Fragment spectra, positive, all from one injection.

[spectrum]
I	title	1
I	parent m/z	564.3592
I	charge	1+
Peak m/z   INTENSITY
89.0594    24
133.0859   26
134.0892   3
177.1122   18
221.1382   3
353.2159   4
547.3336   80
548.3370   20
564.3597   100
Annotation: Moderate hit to dodecaethylene glycol, OCCOCCOCCOCCOCCOCCOCCOCCOCCOCCOCCOCCO; C24H50O13 as [M+NH4]+. The formula is firmer than the structure. Retention time: 162 s.
Peak formulas, by exact mass: 89.0594 C4H9O2+ | 221.1382 C10H21O5+ | 547.3336 C24H51O13+ (loss of NH3) | 564.3597 C24H54NO13+ precursor

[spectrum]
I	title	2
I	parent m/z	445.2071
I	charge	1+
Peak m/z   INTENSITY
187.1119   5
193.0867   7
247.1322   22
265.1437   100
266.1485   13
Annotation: C21H32O10, [M+H]+: CC(C=CC1(O)C2(C)COC1(C)CC(OC1OC(CO)C(O)C(O)C1O)C2)=CC(=O)O or an isomer (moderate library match). Retention time: 138 s.
Peak formulas, by exact mass: 187.1119 C13H15O+ | 247.1322 C15H19O3+ (loss of C6H14O7) | 265.1437 C15H21O4+ (loss of C6H12O6)

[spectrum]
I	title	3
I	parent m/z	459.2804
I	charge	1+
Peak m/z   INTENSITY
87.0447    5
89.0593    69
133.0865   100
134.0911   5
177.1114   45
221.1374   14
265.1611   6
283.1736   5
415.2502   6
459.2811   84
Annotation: C20H42O11, seen as [M+H]+. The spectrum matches decaethylene glycol, OCCOCCOCCOCCOCCOCCOCCOCCOCCOCCO (MSI level 2). Retention time: 150 s.
Peak formulas, by exact mass: 87.0447 C4H7O2+ | 89.0593 C4H9O2+ | 221.1374 C10H21O5+ | 283.1736 C12H27O7+ (loss of C8H16O4) | 459.2811 C20H43O11+ precursor

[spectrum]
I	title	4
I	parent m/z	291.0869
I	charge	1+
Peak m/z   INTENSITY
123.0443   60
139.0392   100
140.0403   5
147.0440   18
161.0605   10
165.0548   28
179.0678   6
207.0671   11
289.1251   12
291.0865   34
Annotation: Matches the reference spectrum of epicatechin. Formula C15H14O6, ion [M+H]+, structure Oc1cc(O)c2c(c1)OC(c1ccc(O)c(O)c1)C(O)C2. The spectrum does not separate it from 3`,4,4`,5,7-Pentahydroxyflavan (Oc1cc(O)c2c(c1)OC(c1ccc(O)c(O)c1)CC2O). Retention time: 100 s.
Peak formulas, by exact mass: 123.0443 C7H7O2+ (loss of C8H8O4) | 139.0392 C7H7O3+ (loss of C8H8O3) | 147.0440 C9H7O2+ (loss of C6H8O4) | 165.0548 C9H9O3+ (loss of C6H6O3) | 291.0865 C15H15O6+ precursor

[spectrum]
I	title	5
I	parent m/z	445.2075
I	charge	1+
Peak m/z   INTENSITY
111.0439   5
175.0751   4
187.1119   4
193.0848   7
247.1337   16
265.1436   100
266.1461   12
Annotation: C21H32O10, [M+H]+: CC(C=CC1(O)C2(C)COC1(C)CC(OC1OC(CO)C(O)C(O)C1O)C2)=CC(=O)O or an isomer (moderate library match). Retention time: 139 s.
Peak formulas, by exact mass: 111.0439 C6H7O2+ | 187.1119 C13H15O+ | 193.0848 C11H13O3+ | 265.1436 C15H21O4+ (loss of C6H12O6)

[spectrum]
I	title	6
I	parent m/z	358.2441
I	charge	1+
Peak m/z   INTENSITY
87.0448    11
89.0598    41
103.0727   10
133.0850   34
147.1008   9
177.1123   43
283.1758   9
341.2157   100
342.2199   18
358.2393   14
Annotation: Ion C15H36NO8+, likely [M+NH4]+ of C15H32O8; structure open. Class: Organooxygen compounds. Retention time: 139 s.
Candidates for C15H32O8 [M+NH4]+, with the chance of each: COCCOCCOCCOCCOCCOCCOCCO (0.45) | OCCCOCCOCCOCCOCCOCCOCCO (0.25) | CC(O)COCCOCCOCCOCCOCCOCCO (0.03) | not listed (0.27)
Peak formulas, by exact mass: 87.0448 C4H7O2+ | 89.0598 C4H9O2+ | 147.1008 C7H15O3+ | 283.1758 C12H27O7+ (loss of C3H9NO) | 341.2157 C15H33O8+ (loss of NH3) | 358.2393 C15H36NO8+ precursor

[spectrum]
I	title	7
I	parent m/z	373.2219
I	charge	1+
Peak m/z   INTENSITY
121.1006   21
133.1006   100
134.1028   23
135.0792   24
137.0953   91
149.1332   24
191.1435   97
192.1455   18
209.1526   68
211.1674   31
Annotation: Ion C19H33O7+, likely [M+H]+ of C19H32O7; structure open. Retention time: 169 s.
Peak formulas, by exact mass: 121.1006 C9H13+ | 135.0792 C9H11O+ | 137.0953 C9H13O+ | 191.1435 C13H19O+ (loss of C6H14O6) | 209.1526 C13H21O2+ (loss of C6H12O5)

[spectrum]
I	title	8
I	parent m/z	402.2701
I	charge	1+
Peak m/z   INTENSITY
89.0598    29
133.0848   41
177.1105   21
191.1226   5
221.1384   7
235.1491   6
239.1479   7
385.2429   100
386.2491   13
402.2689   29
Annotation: The ion is C17H40NO9+. This ion alone may not settle the call. Retention time: 149 s.
Peak formulas, by exact mass: 89.0598 C4H9O2+ | 221.1384 C10H21O5+ (loss of C7H19NO4) | 239.1479 C10H23O6+ (loss of C7H17NO3) | 385.2429 C17H37O9+ (loss of NH3) | 402.2689 C17H40NO9+ precursor

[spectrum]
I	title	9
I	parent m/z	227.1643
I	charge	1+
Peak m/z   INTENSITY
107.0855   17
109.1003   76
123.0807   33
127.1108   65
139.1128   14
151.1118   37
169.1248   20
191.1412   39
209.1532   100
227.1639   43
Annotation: Ion C13H23O3+, likely [M+H]+ of C13H22O3; structure open. Retention time: 164 s.
Peak formulas, by exact mass: 107.0855 C8H11+ (loss of C5H12O3) | 109.1003 C8H13+ (loss of C5H10O3) | 123.0807 C8H11O+ (loss of C5H12O2) | 127.1108 C8H15O+ (loss of C5H8O2) | 151.1118 C10H15O+ (loss of C3H8O2) | 209.1532 C13H21O2+ (loss of H2O) | 227.1639 C13H23O3+ precursor

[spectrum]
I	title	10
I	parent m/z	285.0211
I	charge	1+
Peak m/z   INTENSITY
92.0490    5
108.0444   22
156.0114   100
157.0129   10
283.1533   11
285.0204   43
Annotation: Sulfachloropyridazine, Nc1ccc(S(=O)(=O)Nc2ccc(Cl)nn2)cc1; C10H9ClN4O2S, [M+H]+. No standard was run. Retention time: 145 s.
Candidates for C10H9ClN4O2S [M+H]+, with the chance of each: Sulfachloropyridazine, Nc1ccc(S(=O)(=O)Nc2ccc(Cl)nn2)cc1 (0.90) | Sulfaclozine, Nc1ccc(S(=O)(=O)Nc2cncc(Cl)n2)cc1 (0.04) | not listed (0.06)
Peak formulas, by exact mass: 92.0490 C6H6N+ (loss of C4H4ClN3O2S) | 108.0444 C6H6NO+ (loss of C4H4ClN3OS) | 156.0114 C6H6NO2S+ (loss of C4H4ClN3) | 285.0204 C10H10ClN4O2S+ precursor

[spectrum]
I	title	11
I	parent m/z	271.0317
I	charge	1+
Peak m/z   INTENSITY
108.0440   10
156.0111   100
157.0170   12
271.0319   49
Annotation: [M+H]+ of sulfamethizole (C9H10N4O2S2); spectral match. Cc1nnc(NS(=O)(=O)c2ccc(N)cc2)s1. Retention time: 124 s.
Peak formulas, by exact mass: 108.0440 C6H6NO+ (loss of C3H5N3OS2) | 156.0111 C6H6NO2S+ (loss of C3H5N3S) | 271.0319 C9H11N4O2S2+ precursor

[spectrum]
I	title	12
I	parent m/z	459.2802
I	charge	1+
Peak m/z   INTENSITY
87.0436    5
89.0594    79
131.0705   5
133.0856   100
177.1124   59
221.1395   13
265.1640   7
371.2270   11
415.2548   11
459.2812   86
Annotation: Level 2: decaethylene glycol | C20H42O11 | [M+H]+ | O(CCOCCOCCO)CCOCCOCCOCCOCCOCCOCCO. Retention time: 151 s.
Peak formulas, by exact mass: 87.0436 C4H7O2+ | 89.0594 C4H9O2+ | 131.0705 C6H11O3+ | 265.1640 C12H25O6+ (loss of C8H18O5) | 371.2270 C16H35O9+ (loss of C4H8O2) | 415.2548 C18H39O10+ (loss of C2H4O) | 459.2812 C20H43O11+ precursor

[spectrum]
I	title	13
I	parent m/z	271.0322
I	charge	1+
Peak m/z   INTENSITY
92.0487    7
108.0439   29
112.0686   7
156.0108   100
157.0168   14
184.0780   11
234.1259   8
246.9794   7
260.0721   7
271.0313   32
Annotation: sulfamethizole, Cc1nnc(NS(=O)(=O)c2ccc(N)cc2)s1; C9H10N4O2S2, [M+H]+. No standard was run. Retention time: 122 s.
Candidates for C9H10N4O2S2 [M+H]+, with the chance of each: sulfamethizole, Cc1nnc(NS(=O)(=O)c2ccc(N)cc2)s1 (1.00) | not listed (0.00)
Peak formulas, by exact mass: 92.0487 C6H6N+ (loss of C3H5N3O2S2) | 108.0439 C6H6NO+ (loss of C3H5N3OS2) | 156.0108 C6H6NO2S+ (loss of C3H5N3S) | 271.0313 C9H11N4O2S2+ precursor

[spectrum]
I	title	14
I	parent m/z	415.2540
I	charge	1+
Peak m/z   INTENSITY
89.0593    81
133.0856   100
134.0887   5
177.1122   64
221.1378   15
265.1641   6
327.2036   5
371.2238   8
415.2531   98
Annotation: Putatively Nonaethylene glycol (C18H38O10, [M+H]+): OCCOCCOCCOCCOCCOCCOCCOCCOCCO. Retention time: 144 s.
Peak formulas, by exact mass: 89.0593 C4H9O2+ | 221.1378 C10H21O5+ (loss of C8H18O5) | 265.1641 C12H25O6+ (loss of C6H14O4) | 415.2531 C18H39O10+ precursor

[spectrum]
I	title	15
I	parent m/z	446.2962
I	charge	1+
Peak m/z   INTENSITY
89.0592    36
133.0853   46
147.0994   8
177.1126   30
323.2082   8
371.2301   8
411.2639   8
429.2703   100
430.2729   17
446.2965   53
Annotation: Ion C19H44NO10+, likely [M+NH4]+ of C19H40O10; structure open. Retention time: 156 s.
Candidates for C19H40O10 [M+NH4]+, with the chance of each: CC(O)COCCOCCOCCOCCOCCOCCOCCOCCO (0.24) | nonaethylene glycol monomethyl ether, COCCOCCOCCOCCOCCOCCOCCOCCOCCO (0.09) | OCCCOCCOCCOCCOCCOCCOCCOCCOCCO (in silico) (0.05) | not listed (0.62)
Peak formulas, by exact mass: 89.0592 C4H9O2+ | 429.2703 C19H41O10+ (loss of NH3) | 446.2965 C19H44NO10+ precursor

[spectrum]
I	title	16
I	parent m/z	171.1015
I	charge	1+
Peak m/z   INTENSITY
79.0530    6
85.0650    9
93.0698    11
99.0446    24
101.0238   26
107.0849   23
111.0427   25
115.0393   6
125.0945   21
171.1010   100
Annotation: Ion C9H15O3+, likely [M+H]+ of C9H14O3; structure open. Retention time: 231 s.
Peak formulas, by exact mass: 85.0650 C5H9O+ (loss of C4H6O2) | 93.0698 C7H9+ (loss of C2H6O3) | 99.0446 C5H7O2+ (loss of C4H8O) | 101.0238 C4H5O3+ (loss of C5H10) | 107.0849 C8H11+ (loss of CH2O2 + H2O) | 115.0393 C5H7O3+ (loss of C4H8) | 171.1010 C9H15O3+ precursor

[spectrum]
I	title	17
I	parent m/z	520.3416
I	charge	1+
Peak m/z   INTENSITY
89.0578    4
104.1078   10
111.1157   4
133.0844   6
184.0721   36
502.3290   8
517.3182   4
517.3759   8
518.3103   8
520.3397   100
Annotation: [M+H]+ of LPC 18:2, C26H50NO7P (rule-based lipid annotation). The chain is known only by its carbons and double bonds. Retention time: 349 s.
Peak formulas, by exact mass: 111.1157 C8H15+ | 184.0721 C5H15NO4P+ | 502.3290 C26H49NO6P+ (loss of H2O) | 520.3397 C26H51NO7P+ precursor

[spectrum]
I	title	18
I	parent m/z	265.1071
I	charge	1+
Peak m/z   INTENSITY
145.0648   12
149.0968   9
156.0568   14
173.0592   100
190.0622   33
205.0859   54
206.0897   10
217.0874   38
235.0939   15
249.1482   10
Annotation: The ion is C14H17O5+. Retention time: 176 s.
Peak formulas, by exact mass: 145.0648 C10H9O+ (loss of C4H8O4) | 149.0968 C10H13O+ (loss of C4H4O4) | 156.0568 C11H8O+• | 173.0592 C11H9O2+ (loss of C3H8O3) | 190.0622 C11H10O3+• | 205.0859 C12H13O3+ (loss of C2H4O2)

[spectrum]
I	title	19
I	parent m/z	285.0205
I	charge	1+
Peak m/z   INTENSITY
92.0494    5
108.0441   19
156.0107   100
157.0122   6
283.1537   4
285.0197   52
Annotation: [M+H]+ of Sulfachloropyridazine (C10H9ClN4O2S); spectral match. Nc1ccc(S(=O)(=O)Nc2ccc(Cl)nn2)cc1 The spectrum does not separate it from Sulfaclozine (Nc1ccc(S(=O)(=O)Nc2cncc(Cl)n2)cc1). Retention time: 147 s.
Peak formulas, by exact mass: 92.0494 C6H6N+ (loss of C4H4ClN3O2S) | 108.0441 C6H6NO+ (loss of C4H4ClN3OS) | 156.0107 C6H6NO2S+ (loss of C4H4ClN3) | 285.0197 C10H10ClN4O2S+ precursor

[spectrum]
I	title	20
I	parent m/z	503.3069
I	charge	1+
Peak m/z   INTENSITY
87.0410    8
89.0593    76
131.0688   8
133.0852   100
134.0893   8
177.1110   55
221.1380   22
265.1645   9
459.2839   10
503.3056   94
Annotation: Level 3: C22H46O12 | [M+H]+ | undecaethylene glycol or isomer | OCCOCCOCCOCCOCCOCCOCCOCCOCCOCCOCCO. Retention time: 157 s.
Peak formulas, by exact mass: 89.0593 C4H9O2+ | 221.1380 C10H21O5+ | 265.1645 C12H25O6+ | 503.3056 C22H47O12+ precursor

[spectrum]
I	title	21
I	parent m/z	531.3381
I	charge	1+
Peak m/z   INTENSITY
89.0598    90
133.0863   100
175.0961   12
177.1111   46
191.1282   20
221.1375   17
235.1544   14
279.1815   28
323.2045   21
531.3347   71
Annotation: The ion is C24H51O12+. Retention time: 178 s.
Candidates for C24H50O12 [M+H]+, with the chance of each: CC(OCCCCOC(C)OCCOCCOCCOCCO)OCCOCCOCCOCCO (0.10) | 3-[2,3,4,5,6-pentakis(3-hydroxypropoxy)hexoxy]propan-1-ol, OCCCOCC(OCCCO)C(OCCCO)C(OCCCO)C(COCCCO)OCCCO (0.04) | not listed (0.86)
Peak formulas, by exact mass: 89.0598 C4H9O2+ | 175.0961 C8H15O4+ | 191.1282 C9H19O4+ | 221.1375 C10H21O5+ | 235.1544 C11H23O5+ | 323.2045 C15H31O7+ | 531.3347 C24H51O12+ precursor

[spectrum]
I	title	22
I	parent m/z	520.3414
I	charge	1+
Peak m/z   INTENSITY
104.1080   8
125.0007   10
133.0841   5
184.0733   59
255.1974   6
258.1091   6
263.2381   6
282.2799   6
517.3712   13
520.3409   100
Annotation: Level 3: LPC 18:2 | C26H50NO7P | [M+H]+. Retention time: 352 s.
Peak formulas, by exact mass: 184.0733 C5H15NO4P+ | 255.1974 C18H25N+• | 258.1091 C8H21NO6P+ | 282.2799 C18H36NO+ | 520.3409 C26H51NO7P+ precursor

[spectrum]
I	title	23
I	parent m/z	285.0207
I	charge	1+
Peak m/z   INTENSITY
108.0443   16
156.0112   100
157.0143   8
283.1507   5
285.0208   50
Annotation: Sulfachloropyridazine, Nc1ccc(S(=O)(=O)Nc2ccc(Cl)nn2)cc1; C10H9ClN4O2S, [M+H]+. No standard was run. Retention time: 146 s.
Candidates for C10H9ClN4O2S [M+H]+, with the chance of each: Sulfachloropyridazine, Nc1ccc(S(=O)(=O)Nc2ccc(Cl)nn2)cc1 (0.90) | Sulfaclozine, Nc1ccc(S(=O)(=O)Nc2cncc(Cl)n2)cc1 (0.04) | not listed (0.06)
Peak formulas, by exact mass: 108.0443 C6H6NO+ (loss of C4H4ClN3OS) | 156.0112 C6H6NO2S+ (loss of C4H4ClN3) | 285.0208 C10H10ClN4O2S+ precursor

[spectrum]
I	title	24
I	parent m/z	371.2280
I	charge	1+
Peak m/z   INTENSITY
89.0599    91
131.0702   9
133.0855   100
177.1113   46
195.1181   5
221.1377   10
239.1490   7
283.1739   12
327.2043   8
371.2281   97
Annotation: The ion is C16H35O9+. Retention time: 134 s.
Peak formulas, by exact mass: 89.0599 C4H9O2+ | 131.0702 C6H11O3+ | 221.1377 C10H21O5+ (loss of C6H14O4) | 239.1490 C10H23O6+ (loss of C6H12O3) | 283.1739 C12H27O7+ (loss of C4H8O2) | 371.2281 C16H35O9+ precursor

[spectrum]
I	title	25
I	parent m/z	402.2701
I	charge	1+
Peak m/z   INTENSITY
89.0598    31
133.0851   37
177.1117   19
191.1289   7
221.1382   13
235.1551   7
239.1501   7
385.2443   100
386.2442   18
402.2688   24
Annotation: Ion C17H40NO9+, likely [M+NH4]+ of C17H36O9; structure open. Class: Organooxygen compounds. Retention time: 148 s.
Candidates for C17H36O9 [M+NH4]+, with the chance of each: CC(O)COCCOCCOCCOCCOCCOCCOCCO (0.15) | COCCOCCOCCOCCOCCOCCOCCOCCO (0.10) | OCCCOCCOCCOCCOCCOCCOCCOCCO (in silico) (0.09) | not listed (0.66)
Peak formulas, by exact mass: 89.0598 C4H9O2+ | 221.1382 C10H21O5+ (loss of C7H19NO4) | 385.2443 C17H37O9+ (loss of NH3) | 402.2688 C17H40NO9+ precursor

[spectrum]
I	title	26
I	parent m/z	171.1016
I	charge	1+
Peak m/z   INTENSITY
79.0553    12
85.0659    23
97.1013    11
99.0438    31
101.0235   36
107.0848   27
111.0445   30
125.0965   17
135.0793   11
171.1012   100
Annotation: Ion C9H15O3+, likely [M+H]+ of C9H14O3; structure open. Retention time: 230 s.
Peak formulas, by exact mass: 97.1013 C7H13+ (loss of C2H2O3) | 99.0438 C5H7O2+ (loss of C4H8O) | 101.0235 C4H5O3+ (loss of C5H10) | 107.0848 C8H11+ (loss of CH2O2 + H2O) | 111.0445 C6H7O2+ (loss of C3H8O) | 125.0965 C8H13O+ (loss of CH2O2) | 135.0793 C9H11O+ (loss of 2 H2O) | 171.1012 C9H15O3+ precursor

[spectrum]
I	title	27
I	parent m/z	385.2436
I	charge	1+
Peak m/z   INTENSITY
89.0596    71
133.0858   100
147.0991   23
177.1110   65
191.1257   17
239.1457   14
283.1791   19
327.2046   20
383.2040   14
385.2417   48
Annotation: Ion C17H37O9+, likely [M+H]+ of C17H36O9; structure open. Retention time: 148 s.
Candidates for C17H36O9 [M+H]+, with the chance of each: COCCOCCOCCOCCOCCOCCOCCOCCO (0.29) | OCCOCCCOCCOCCOCCOCCOCCOCCO (in silico) (0.08) | CC(O)COCCOCCOCCOCCOCCOCCOCCO (0.06) | not listed (0.57)
Peak formulas, by exact mass: 89.0596 C4H9O2+ | 385.2417 C17H37O9+ precursor

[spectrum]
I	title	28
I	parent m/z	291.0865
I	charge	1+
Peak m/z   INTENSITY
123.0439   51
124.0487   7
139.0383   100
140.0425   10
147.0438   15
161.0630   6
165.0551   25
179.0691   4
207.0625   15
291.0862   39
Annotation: [M+H]+ of epicatechin (C15H14O6); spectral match. Oc1cc(O)c2c(c1)OC(c1ccc(O)c(O)c1)C(O)C2 Could also be 3`,4,4`,5,7-Pentahydroxyflavan (Oc1cc(O)c2c(c1)OC(c1ccc(O)c(O)c1)CC2O). Retention time: 98 s.
Peak formulas, by exact mass: 123.0439 C7H7O2+ (loss of C8H8O4) | 139.0383 C7H7O3+ (loss of C8H8O3) | 147.0438 C9H7O2+ (loss of C6H8O4) | 165.0551 C9H9O3+ (loss of C6H6O3) | 179.0691 C10H11O3+ (loss of C5H4O3) | 291.0862 C15H15O6+ precursor

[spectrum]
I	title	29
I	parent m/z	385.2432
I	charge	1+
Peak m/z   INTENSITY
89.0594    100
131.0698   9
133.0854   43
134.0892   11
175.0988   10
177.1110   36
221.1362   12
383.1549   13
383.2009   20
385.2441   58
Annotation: Ion C17H37O9+, likely [M+H]+ of C17H36O9; structure open. Retention time: 150 s.
Candidates for C17H36O9 [M+H]+, with the chance of each: COCCOCCOCCOCCOCCOCCOCCOCCO (0.30) | OCCOCCCOCCOCCOCCOCCOCCOCCO (in silico) (0.08) | CC(O)COCCOCCOCCOCCOCCOCCOCCO (0.05) | OCCOCCCOCC(COCCOCCO)OCCCOCCO (0.03) | not listed (0.54)
Peak formulas, by exact mass: 89.0594 C4H9O2+ | 131.0698 C6H11O3+ | 385.2441 C17H37O9+ precursor

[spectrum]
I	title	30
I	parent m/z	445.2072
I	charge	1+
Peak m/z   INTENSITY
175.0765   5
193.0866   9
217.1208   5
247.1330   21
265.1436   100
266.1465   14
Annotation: Level 2: C21H32O10 | [M+H]+ | CC(C=CC1(O)C2(C)COC1(C)CC(OC1OC(CO)C(O)C(O)C1O)C2)=CC(=O)O Isomers are not excluded. Retention time: 140 s.
Peak formulas, by exact mass: 247.1330 C15H19O3+ (loss of C6H14O7) | 265.1436 C15H21O4+ (loss of C6H12O6)

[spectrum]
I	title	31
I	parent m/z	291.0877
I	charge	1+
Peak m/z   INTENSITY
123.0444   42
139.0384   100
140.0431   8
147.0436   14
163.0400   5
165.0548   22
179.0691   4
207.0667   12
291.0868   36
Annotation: [M+H]+ of epicatechin (C15H14O6); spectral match. Oc1cc(O)c2c(c1)OC(c1ccc(O)c(O)c1)C(O)C2 The spectrum does not separate it from 3`,4,4`,5,7-Pentahydroxyflavan (Oc1cc(O)c2c(c1)OC(c1ccc(O)c(O)c1)CC2O). Retention time: 97 s.
Peak formulas, by exact mass: 123.0444 C7H7O2+ (loss of C8H8O4) | 139.0384 C7H7O3+ (loss of C8H8O3) | 147.0436 C9H7O2+ (loss of C6H8O4) | 165.0548 C9H9O3+ (loss of C6H6O3) | 179.0691 C10H11O3+ (loss of C5H4O3) | 291.0868 C15H15O6+ precursor

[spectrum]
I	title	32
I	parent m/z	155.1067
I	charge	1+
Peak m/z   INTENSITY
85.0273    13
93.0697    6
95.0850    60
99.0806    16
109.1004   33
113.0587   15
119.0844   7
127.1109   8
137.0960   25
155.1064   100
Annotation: Ion C9H15O2+, likely [M+H]+ of C9H14O2; structure open. Retention time: 202 s.
Candidates for C9H14O2 [M+H]+, with the chance of each: 5-pent-1-enyloxolan-2-one, CCCC=CC1CCC(=O)O1 (0.14) | 5-(3-methylbut-1-enyl)oxolan-2-one, CC(C)C=CC1CCC(=O)O1 (0.04) | not listed (0.82)
Peak formulas, by exact mass: 85.0273 C4H5O2+ (loss of C5H10) | 93.0697 C7H9+ (loss of C2H6O2) | 95.0850 C7H11+ (loss of C2H4O2) | 99.0806 C6H11O+ (loss of C3H4O) | 109.1004 C8H13+ (loss of CH2O2) | 113.0587 C6H9O2+ (loss of C3H6) | 119.0844 C9H11+ (loss of 2 H2O) | 127.1109 C8H15O+ (loss of CO) | 137.0960 C9H13O+ (loss of H2O) | 155.1064 C9H15O2+ precursor

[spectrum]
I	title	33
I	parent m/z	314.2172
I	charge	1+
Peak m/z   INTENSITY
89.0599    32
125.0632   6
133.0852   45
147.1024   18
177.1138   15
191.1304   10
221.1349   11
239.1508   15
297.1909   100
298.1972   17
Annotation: The ion is C13H32NO7+. This ion alone may not settle the call. Retention time: 128 s.
Peak formulas, by exact mass: 89.0599 C4H9O2+ | 297.1909 C13H29O7+ (loss of NH3)

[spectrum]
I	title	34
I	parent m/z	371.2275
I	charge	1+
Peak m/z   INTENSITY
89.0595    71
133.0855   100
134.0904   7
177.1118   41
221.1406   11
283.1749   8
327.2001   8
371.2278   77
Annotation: The ion is C16H35O9+. Retention time: 135 s.
Peak formulas, by exact mass: 89.0595 C4H9O2+ | 283.1749 C12H27O7+ (loss of C4H8O2) | 327.2001 C14H31O8+ (loss of C2H4O) | 371.2278 C16H35O9+ precursor

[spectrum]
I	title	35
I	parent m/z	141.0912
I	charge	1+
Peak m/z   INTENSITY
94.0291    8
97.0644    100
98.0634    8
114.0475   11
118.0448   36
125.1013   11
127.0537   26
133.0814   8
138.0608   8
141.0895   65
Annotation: The ion is C8H13O2+. Retention time: 57 s.
Peak formulas, by exact mass: 97.0644 C6H9O+ (loss of C2H4O) | 141.0895 C8H13O2+ precursor

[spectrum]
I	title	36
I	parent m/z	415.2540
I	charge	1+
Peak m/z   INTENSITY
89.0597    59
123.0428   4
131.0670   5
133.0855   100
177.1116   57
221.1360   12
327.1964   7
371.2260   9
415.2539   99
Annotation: C18H38O10, seen as [M+H]+. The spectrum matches Nonaethylene glycol, OCCOCCOCCOCCOCCOCCOCCOCCOCCO (MSI level 2). Retention time: 143 s.
Peak formulas, by exact mass: 89.0597 C4H9O2+ | 371.2260 C16H35O9+ (loss of C2H4O) | 415.2539 C18H39O10+ precursor

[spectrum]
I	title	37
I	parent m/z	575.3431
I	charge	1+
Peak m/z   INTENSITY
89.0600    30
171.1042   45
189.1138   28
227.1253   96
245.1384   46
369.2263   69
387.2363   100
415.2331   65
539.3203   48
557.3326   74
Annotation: Ion C29H51O11+, likely [M+H]+ of C29H50O11; structure open. Retention time: 301 s.
Peak formulas, by exact mass: 89.0600 C4H9O2+ | 245.1384 C12H21O5+ | 369.2263 C20H33O6+ | 387.2363 C20H35O7+ (loss of C9H16O4) | 415.2331 C21H35O8+ (loss of C8H16O3) | 539.3203 C29H47O9+ (loss of 2 H2O) | 557.3326 C29H49O10+ (loss of H2O)

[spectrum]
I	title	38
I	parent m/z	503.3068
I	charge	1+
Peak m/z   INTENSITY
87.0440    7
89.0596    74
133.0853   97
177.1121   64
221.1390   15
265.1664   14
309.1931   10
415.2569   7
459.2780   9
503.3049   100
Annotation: undecaethylene glycol, OCCOCCOCCOCCOCCOCCOCCOCCOCCOCCOCCO; C22H46O12, [M+H]+. No standard was run. Class: Organooxygen compounds. Retention time: 157 s.
Candidates for C22H46O12 [M+H]+, with the chance of each: undecaethylene glycol, OCCOCCOCCOCCOCCOCCOCCOCCOCCOCCOCCO (0.94) | not listed (0.06)
Peak formulas, by exact mass: 87.0440 C4H7O2+ | 89.0596 C4H9O2+ | 459.2780 C20H43O11+ (loss of C2H4O) | 503.3049 C22H47O12+ precursor
